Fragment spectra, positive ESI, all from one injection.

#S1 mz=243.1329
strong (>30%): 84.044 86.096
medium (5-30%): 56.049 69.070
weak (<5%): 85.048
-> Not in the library, but it fragments like Pro-ile (CCC(C)C(NC(=O)C1CCCN1)C(=O)O) offset by +13.9793 = +O -H2. So [M+H]+ of C11H18N2O4. Probably CH2 oxidized to a carbonyl; the site is not known. The formula is firmer than the structure. Observed at 5.3 min.
Annotated peaks: m/z 86.096 C5H12N+; m/z 84.044 C4H6NO+; m/z 69.070 C5H9+

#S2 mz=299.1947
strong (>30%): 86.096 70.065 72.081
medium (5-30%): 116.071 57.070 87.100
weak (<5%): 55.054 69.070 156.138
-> C15H27N2O4+; most likely C15H26N2O4 as [M+H]+. No structure assigned. Observed at 6.6 min.
Annotated peaks: m/z 156.138 C9H18NO+; m/z 116.071 C5H10NO2+; m/z 86.096 C5H12N+; m/z 72.081 C4H10N+; m/z 70.065 C4H8N+; m/z 69.070 C5H9+; m/z 57.070 C4H9+; m/z 55.054 C4H7+

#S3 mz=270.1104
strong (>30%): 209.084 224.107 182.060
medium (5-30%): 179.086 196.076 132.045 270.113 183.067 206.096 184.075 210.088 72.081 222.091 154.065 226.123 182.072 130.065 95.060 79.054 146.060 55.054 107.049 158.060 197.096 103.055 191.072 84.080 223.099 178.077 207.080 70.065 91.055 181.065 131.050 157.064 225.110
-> C16H16NO3+; most likely C16H15NO3 as [M+H]+. No structure assigned. Observed at 4.7 min.
Annotated peaks: m/z 270.113 C16H16NO3+ precursor; m/z 226.123 C15H16NO+; m/z 224.107 C15H14NO+; m/z 223.099 C15H13NO+•; m/z 222.091 C15H12NO+; m/z 209.084 C14H11NO+•; m/z 207.080 C15H11O+; m/z 206.096 C15H12N+; m/z 197.096 C14H13O+; m/z 196.076 C13H10NO+; m/z 191.072 C14H9N+•; m/z 184.075 C12H10NO+; m/z 183.067 C12H9NO+•; m/z 182.072 C13H10O+•; m/z 182.060 C12H8NO+; m/z 181.065 C13H9O+; m/z 179.086 C14H11+; m/z 178.077 C14H10+•; m/z 158.060 C10H8NO+; m/z 157.064 C11H9O+; m/z 154.065 C11H8N+; m/z 146.060 C9H8NO+; m/z 132.045 C8H6NO+; m/z 131.050 C9H7O+; m/z 130.065 C9H8N+; m/z 107.049 C7H7O+; m/z 103.055 C8H7+; m/z 91.055 C7H7+; m/z 84.080 C5H10N+; m/z 79.054 C6H7+; m/z 72.081 C4H10N+; m/z 70.065 C4H8N+; m/z 55.054 C4H7+

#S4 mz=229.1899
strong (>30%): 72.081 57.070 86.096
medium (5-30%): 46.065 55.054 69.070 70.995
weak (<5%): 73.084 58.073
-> C12H25N2O2+; most likely C12H24N2O2 as [M+H]+. No structure assigned. Observed at 6.7 min.
Annotated peaks: m/z 86.096 C5H12N+; m/z 72.081 C4H10N+; m/z 69.070 C5H9+; m/z 57.070 C4H9+; m/z 55.054 C4H7+; m/z 46.065 C2H8N+

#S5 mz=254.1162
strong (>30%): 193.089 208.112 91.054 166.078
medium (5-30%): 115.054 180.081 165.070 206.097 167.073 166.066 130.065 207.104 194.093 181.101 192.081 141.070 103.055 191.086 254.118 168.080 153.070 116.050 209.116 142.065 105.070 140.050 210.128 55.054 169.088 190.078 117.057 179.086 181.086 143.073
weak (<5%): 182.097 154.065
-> C16H16NO2+; most likely C16H15NO2 as [M+H]+. No structure assigned. Observed at 5.1 min.
Annotated peaks: m/z 254.118 C16H16NO2+ precursor; m/z 210.128 C15H16N+; m/z 208.112 C15H14N+; m/z 207.104 C15H13N+•; m/z 206.097 C15H12N+; m/z 193.089 C14H11N+•; m/z 191.086 C15H11+; m/z 181.101 C14H13+; m/z 180.081 C13H10N+; m/z 179.086 C14H11+; m/z 168.080 C12H10N+; m/z 167.073 C12H9N+•; m/z 166.078 C13H10+•; m/z 166.066 C12H8N+; m/z 165.070 C13H9+; m/z 154.065 C11H8N+; m/z 153.070 C12H9+; m/z 142.065 C10H8N+; m/z 141.070 C11H9+; m/z 140.050 C10H6N+; m/z 130.065 C9H8N+; m/z 116.050 C8H6N+; m/z 115.054 C9H7+; m/z 105.070 C8H9+; m/z 103.055 C8H7+; m/z 91.054 C7H7+; m/z 55.054 C4H7+

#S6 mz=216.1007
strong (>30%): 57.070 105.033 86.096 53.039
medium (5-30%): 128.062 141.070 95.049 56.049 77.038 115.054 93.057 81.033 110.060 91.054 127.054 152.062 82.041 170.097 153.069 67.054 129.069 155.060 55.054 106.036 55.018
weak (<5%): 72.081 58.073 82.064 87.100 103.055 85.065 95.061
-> Composition C13H14NO2+; not identified further. Observed at 6.6 min.
Annotated peaks: m/z 170.097 C12H12N+; m/z 153.069 C12H9+; m/z 141.070 C11H9+; m/z 129.069 C10H9+; m/z 128.062 C10H8+•; m/z 127.054 C10H7+; m/z 115.054 C9H7+; m/z 110.060 C6H8NO+; m/z 105.033 C7H5O+; m/z 103.055 C8H7+; m/z 95.049 C6H7O+; m/z 93.057 C6H7N+•; m/z 91.054 C7H7+; m/z 85.065 C5H9O+; m/z 82.064 C5H8N+; m/z 81.033 C5H5O+; m/z 77.038 C6H5+; m/z 67.054 C5H7+; m/z 57.070 C4H9+; m/z 56.049 C3H6N+; m/z 55.054 C4H7+; m/z 55.018 C3H3O+; m/z 53.039 C4H5+

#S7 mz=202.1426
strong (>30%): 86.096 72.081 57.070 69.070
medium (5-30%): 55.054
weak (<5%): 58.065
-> C10H20NO3+; most likely C10H19NO3 as [M+H]+. No structure assigned. Observed at 6.6 min.
Annotated peaks: m/z 86.096 C5H12N+; m/z 72.081 C4H10N+; m/z 69.070 C5H9+; m/z 58.065 C3H8N+; m/z 57.070 C4H9+; m/z 55.054 C4H7+

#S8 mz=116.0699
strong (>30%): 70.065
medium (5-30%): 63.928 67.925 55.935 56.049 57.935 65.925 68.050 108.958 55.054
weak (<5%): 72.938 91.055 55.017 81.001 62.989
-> C5H10NO2+; most likely C5H9NO2 as [M+H]+. No structure assigned. Observed at 6.2 min.
Ranked candidates for C5H9NO2 [M+H]+: 0.26 Proline, O=C(O)C1CCCN1; 0.74 other
Annotated peaks: m/z 70.065 C4H8N+; m/z 68.050 C4H6N+; m/z 56.049 C3H6N+; m/z 55.054 C4H7+

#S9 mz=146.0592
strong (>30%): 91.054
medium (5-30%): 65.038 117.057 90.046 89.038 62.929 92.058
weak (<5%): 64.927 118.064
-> Composition C9H8NO+; not identified further. Observed at 6.3 min.
Annotated peaks: m/z 117.057 C8H7N+•; m/z 91.054 C7H7+; m/z 90.046 C7H6+•; m/z 89.038 C7H5+; m/z 65.038 C5H5+

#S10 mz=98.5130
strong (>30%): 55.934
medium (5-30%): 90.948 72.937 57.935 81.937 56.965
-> Unknown. Observed at 4.4 min.

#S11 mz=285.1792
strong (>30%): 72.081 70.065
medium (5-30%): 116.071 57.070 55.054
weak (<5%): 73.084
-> C14H25N2O4+; most likely C14H24N2O4 as [M+H]+. No structure assigned. Observed at 6.2 min.
Ranked candidates for C14H24N2O4 [M+H]+: 0.14 CCCC(=O)NC(C(=O)N1CCCC1C(=O)O)C(C)C (in silico); 0.05 CC(C)C(=O)NC(C(=O)N1CCCC1C(=O)O)C(C)C (in silico); 0.81 other
Annotated peaks: m/z 116.071 C5H10NO2+; m/z 72.081 C4H10N+; m/z 70.065 C4H8N+; m/z 57.070 C4H9+; m/z 55.054 C4H7+

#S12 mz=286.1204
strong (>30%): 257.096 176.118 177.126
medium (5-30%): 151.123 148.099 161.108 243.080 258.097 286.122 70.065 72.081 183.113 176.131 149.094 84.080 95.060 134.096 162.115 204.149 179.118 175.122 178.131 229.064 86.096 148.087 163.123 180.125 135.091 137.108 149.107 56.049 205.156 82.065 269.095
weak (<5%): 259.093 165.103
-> Level 4: C12H19N3O3S | [M+H]+. Observed at 4.8 min.
Annotated peaks: m/z 286.122 C12H20N3O3S+ precursor; m/z 269.095 C12H17N2O3S+; m/z 257.096 C11H17N2O3S+; m/z 243.080 C10H15N2O3S+; m/z 229.064 C9H13N2O3S+; m/z 204.149 C12H18N3+; m/z 183.113 C9H15N2O2+; m/z 179.118 C10H15N2O+; m/z 177.126 C10H15N3+•; m/z 176.131 C11H16N2+•; m/z 176.118 C10H14N3+; m/z 175.122 C11H15N2+; m/z 165.103 C9H13N2O+; m/z 163.123 C10H15N2+; m/z 162.115 C10H14N2+•; m/z 161.108 C10H13N2+; m/z 151.123 C9H15N2+; m/z 149.107 C9H13N2+; m/z 149.094 C8H11N3+•; m/z 148.099 C9H12N2+•; m/z 148.087 C8H10N3+; m/z 137.108 C8H13N2+; m/z 135.091 C8H11N2+; m/z 134.096 C9H12N+; m/z 95.060 C5H7N2+; m/z 86.096 C5H12N+; m/z 84.080 C5H10N+; m/z 82.065 C5H8N+; m/z 72.081 C4H10N+; m/z 70.065 C4H8N+; m/z 56.049 C3H6N+

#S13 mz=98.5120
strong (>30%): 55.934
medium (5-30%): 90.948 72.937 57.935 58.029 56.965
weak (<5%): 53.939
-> Unknown. Observed at 4.7 min.

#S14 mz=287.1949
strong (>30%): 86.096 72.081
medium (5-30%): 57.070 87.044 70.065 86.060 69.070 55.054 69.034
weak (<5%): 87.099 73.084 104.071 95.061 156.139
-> C14H27N2O4+; most likely C14H26N2O4 as [M+H]+. No structure assigned. Observed at 6.3 min.
Annotated peaks: m/z 156.139 C9H18NO+; m/z 104.071 C4H10NO2+; m/z 95.061 C5H7N2+; m/z 87.044 C4H7O2+; m/z 86.096 C5H12N+; m/z 86.060 C4H8NO+; m/z 72.081 C4H10N+; m/z 70.065 C4H8N+; m/z 69.070 C5H9+; m/z 69.034 C4H5O+; m/z 57.070 C4H9+; m/z 55.054 C4H7+

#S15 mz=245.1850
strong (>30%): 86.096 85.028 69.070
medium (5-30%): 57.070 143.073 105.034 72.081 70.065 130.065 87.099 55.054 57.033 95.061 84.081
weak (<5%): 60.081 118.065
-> Composition C12H25N2O3+; not identified further. Observed at 5.0 min.
Annotated peaks: m/z 130.065 C9H8N+; m/z 118.065 C8H8N+; m/z 105.034 C7H5O+; m/z 95.061 C5H7N2+; m/z 86.096 C5H12N+; m/z 85.028 C4H5O2+; m/z 84.081 C5H10N+; m/z 72.081 C4H10N+; m/z 70.065 C4H8N+; m/z 69.070 C5H9+; m/z 60.081 C3H10N+; m/z 57.070 C4H9+; m/z 57.033 C3H5O+; m/z 55.054 C4H7+

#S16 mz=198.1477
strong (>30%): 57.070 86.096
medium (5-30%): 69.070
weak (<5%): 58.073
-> Composition C11H20NO2+; not identified further. Observed at 6.5 min.
Annotated peaks: m/z 86.096 C5H12N+; m/z 69.070 C5H9+; m/z 57.070 C4H9+

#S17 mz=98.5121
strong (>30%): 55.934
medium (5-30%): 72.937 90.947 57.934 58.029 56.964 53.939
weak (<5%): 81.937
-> Unknown. Observed at 4.8 min.

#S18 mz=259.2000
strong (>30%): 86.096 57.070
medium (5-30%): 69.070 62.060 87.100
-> C13H27N2O3+; most likely C13H26N2O3 as [M+H]+. No structure assigned. Observed at 6.4 min.
Annotated peaks: m/z 86.096 C5H12N+; m/z 69.070 C5H9+; m/z 62.060 C2H8NO+; m/z 57.070 C4H9+

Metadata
Organism: Scopalina hapalia
Preparation in this study: Lyophilized sponge extracted with CH2Cl2/CH3OH (1:1), nonpolar lipids removed, fractionated by MPLC; UHPLC-HRMS/MS in positive mode on a Bruker instrument.
Study design: Crude dichloromethane-methanol extracts of the marine sponge Scopalina hapalia were analysed by LC-MS/MS for molecular networking and compound isolation. The runs are fractions or extracts of one sponge specimen.
Extract: dichloromethane-methanol (1:1) crude extract
Method: UHPLC-HRMS/MS positive mode
Material: marine sponge
Data set: Scopalina crude extracts
